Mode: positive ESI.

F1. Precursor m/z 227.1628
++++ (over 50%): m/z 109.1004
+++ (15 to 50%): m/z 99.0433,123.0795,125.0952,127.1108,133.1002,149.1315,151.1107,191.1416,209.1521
Level 3: related to the [M+H]+ ion of 7-methylidene-10-oxo-4-propan-2-ylundec-5-enoic acid, C=C(C=CC(CCC(=O)O)C(C)C)CCC(C)=O, with -C2H2 (-26.0157 Da). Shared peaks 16, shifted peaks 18. Likely C13H22O3, observed as [M+H]+. The link is tentative. It comes off at 277 s.
Peak formulas, by exact mass: 99.0433 C5H7O2+; 109.1004 C8H13+; 123.0795 C8H11O+; 127.1108 C8H15O+; 133.1002 C10H13+; 149.1315 C11H17+; 151.1107 C10H15O+; 191.1416 C13H19O+; 209.1521 C13H21O2+

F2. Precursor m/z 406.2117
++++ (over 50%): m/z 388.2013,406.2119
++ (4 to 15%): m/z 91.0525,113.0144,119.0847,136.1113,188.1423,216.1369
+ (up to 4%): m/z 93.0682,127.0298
Ion C23H33ClNO3+, likely [M+H]+ of C23H32ClNO3; structure open. Confidence 0.91. It comes off at 274 s.
Possible structures for C23H32ClNO3 [M+H]+ (probability): halichlorine, CC1C=CC(O)C=C(Cl)CCOC(=O)C2=CCC3CCCC4(CCCC14)N3C2 19%; other 81%
Peak formulas, by exact mass: 113.0144 C6H6Cl+; 119.0847 C9H11+; 127.0298 C7H8Cl+; 136.1113 C9H14N+; 188.1423 C13H18N+; 216.1369 C14H18NO+; 388.2013 C23H31ClNO2+; 406.2119 C23H33ClNO3+ (precursor)

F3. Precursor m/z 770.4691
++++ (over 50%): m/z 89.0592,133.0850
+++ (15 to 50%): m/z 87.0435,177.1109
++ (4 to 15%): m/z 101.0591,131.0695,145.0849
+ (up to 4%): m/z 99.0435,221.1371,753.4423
Ion C33H72NO18+, likely [M+NH4]+ of C33H68O18; structure open. Confidence 0.90. It comes off at 276 s.
Possible structures for C33H68O18 [M+NH4]+ (probability): OCCOCCOCCOCCOCCOCC(COCCOCCOCCOCCOCCO)OCCOCCOCCOCCOCCO 13%; other 87%
Peak formulas, by exact mass: 87.0435 C4H7O2+; 89.0592 C4H9O2+; 101.0591 C5H9O2+; 131.0695 C6H11O3+; 133.0850 C6H13O3+; 145.0849 C7H13O3+; 177.1109 C8H17O4+

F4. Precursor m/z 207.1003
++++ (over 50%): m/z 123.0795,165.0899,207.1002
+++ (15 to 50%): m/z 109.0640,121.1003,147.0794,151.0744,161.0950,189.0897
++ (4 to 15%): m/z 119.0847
Ion formula C12H15O3+; adduct and structure open. Confidence 1.00. It comes off at 271 s.
Peak formulas, by exact mass: 109.0640 C7H9O+; 119.0847 C9H11+; 121.1003 C9H13+; 123.0795 C8H11O+; 147.0794 C10H11O+; 151.0744 C9H11O2+; 161.0950 C11H13O+; 165.0899 C10H13O2+; 189.0897 C12H13O2+; 207.1002 C12H15O3+ (precursor)

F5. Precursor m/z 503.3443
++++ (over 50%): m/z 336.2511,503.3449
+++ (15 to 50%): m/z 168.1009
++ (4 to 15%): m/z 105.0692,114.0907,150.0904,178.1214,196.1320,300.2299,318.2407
Ion formula C29H47N2O5+; adduct and structure open. Confidence 0.97. It comes off at 275 s.
Peak formulas, by exact mass: 105.0692 C8H9+; 114.0907 C6H12NO+; 150.0904 C9H12NO+; 168.1009 C9H14NO2+; 178.1214 C11H16NO+; 196.1320 C11H18NO2+; 300.2299 C20H30NO+; 318.2407 C20H32NO2+; 336.2511 C20H34NO3+; 503.3449 C29H47N2O5+ (precursor)

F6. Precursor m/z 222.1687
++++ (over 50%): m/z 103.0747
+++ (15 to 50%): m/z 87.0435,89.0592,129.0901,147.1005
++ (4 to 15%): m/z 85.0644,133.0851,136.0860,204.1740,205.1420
Ion formula C10H24NO4+; adduct and structure open. Confidence 0.99. It comes off at 278 s.
Peak formulas, by exact mass: 85.0644 C5H9O+; 87.0435 C4H7O2+; 89.0592 C4H9O2+; 103.0747 C5H11O2+; 129.0901 C7H13O2+; 133.0851 C6H13O3+; 147.1005 C7H15O3+; 205.1420 C10H21O4+

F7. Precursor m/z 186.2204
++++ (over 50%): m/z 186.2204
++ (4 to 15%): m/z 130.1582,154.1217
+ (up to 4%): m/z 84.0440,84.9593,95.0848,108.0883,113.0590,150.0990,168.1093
Ion formula C12H28N+; adduct and structure open. Likely class: Organonitrogen compounds. Confidence 0.98. It comes off at 279 s.
Peak formulas, by exact mass: 130.1582 C8H20N+; 186.2204 C12H28N+ (precursor)

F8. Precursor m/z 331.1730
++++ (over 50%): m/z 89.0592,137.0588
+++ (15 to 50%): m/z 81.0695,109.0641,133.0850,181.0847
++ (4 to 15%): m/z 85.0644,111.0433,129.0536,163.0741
Ion formula C16H27O7+; adduct and structure open. Confidence 0.97. It comes off at 274 s.
Peak formulas, by exact mass: 81.0695 C6H9+; 85.0644 C5H9O+; 89.0592 C4H9O2+; 109.0641 C7H9O+; 111.0433 C6H7O2+; 129.0536 C6H9O3+; 133.0850 C6H13O3+; 137.0588 C8H9O2+; 163.0741 C10H11O2+; 181.0847 C10H13O3+

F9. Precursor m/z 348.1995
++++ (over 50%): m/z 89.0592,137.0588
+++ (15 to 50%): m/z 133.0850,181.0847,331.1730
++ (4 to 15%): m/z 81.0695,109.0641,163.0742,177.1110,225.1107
Ion C16H30NO7+, likely [M+NH4]+ of C16H26O7; structure open. Likely class: Phenol ethers. Confidence 1.00. It comes off at 271 s.
Possible structures for C16H26O7 [M+NH4]+ (probability): OCCOCCOCCOCCOCCOc1ccc(O)cc1 (in silico) 9%; OCCOCCOCCOCCOCCOc1ccccc1O (in silico) 3%; other 88%
Peak formulas, by exact mass: 81.0695 C6H9+; 89.0592 C4H9O2+; 109.0641 C7H9O+; 133.0850 C6H13O3+; 137.0588 C8H9O2+; 163.0742 C10H11O2+; 177.1110 C8H17O4+; 181.0847 C10H13O3+; 331.1730 C16H27O7+

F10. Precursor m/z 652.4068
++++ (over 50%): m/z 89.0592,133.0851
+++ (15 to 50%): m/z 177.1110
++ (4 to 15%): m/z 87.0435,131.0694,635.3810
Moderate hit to HO-PEG14-OH, OCCOCCOCCOCCOCCOCCOCCOCCOCCOCCOCCOCCOCCOCCO; C28H58O15 as [M+NH4]+. The formula is firmer than the structure. It comes off at 274 s.
Peak formulas, by exact mass: 87.0435 C4H7O2+; 89.0592 C4H9O2+; 131.0694 C6H11O3+; 133.0851 C6H13O3+; 177.1110 C8H17O4+

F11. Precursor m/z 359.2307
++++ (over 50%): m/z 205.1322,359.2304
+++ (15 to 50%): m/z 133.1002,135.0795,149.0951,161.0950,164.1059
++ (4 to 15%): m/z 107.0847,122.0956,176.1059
Ion formula C21H31N2O3+; adduct and structure open. Confidence 0.93. It comes off at 279 s.
Peak formulas, by exact mass: 107.0847 C8H11+; 122.0956 C8H12N+; 133.1002 C10H13+; 135.0795 C9H11O+; 149.0951 C10H13O+; 161.0950 C11H13O+; 164.1059 C10H14NO+; 176.1059 C11H14NO+; 205.1322 C12H17N2O+; 359.2304 C21H31N2O3+ (precursor)

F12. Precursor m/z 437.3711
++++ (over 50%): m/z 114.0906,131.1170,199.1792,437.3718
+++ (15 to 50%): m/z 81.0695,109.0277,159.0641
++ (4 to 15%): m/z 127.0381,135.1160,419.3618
Best ion formula, uncertain: C26H49N2O3+. Confidence 0.52. It comes off at 277 s.
Peak formulas, by exact mass: 81.0695 C6H9+; 109.0277 C6H5O2+; 114.0906 C6H12NO+; 127.0381 C6H7O3+; 131.1170 C6H15N2O+; 135.1160 C10H15+; 199.1792 C11H23N2O+; 419.3618 C26H47N2O2+; 437.3718 C26H49N2O3+ (precursor)

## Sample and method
Source given for the study: environmental samples
MS platform: Q Exactive
Preparation in this study: Seawater DOM extracted by PPL solid-phase extraction; aerosol samples collected on filters; LC-MS/MS on Q Exactive; 10 uL injection for DOM.
Sample: material: sea spray aerosol; setting: BEAST 2018 mesocosm experiment; bloom: 3
Project: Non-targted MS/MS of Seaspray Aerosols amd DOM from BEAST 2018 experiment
Tags: DOM, Seaspray, Aerosol
Accession: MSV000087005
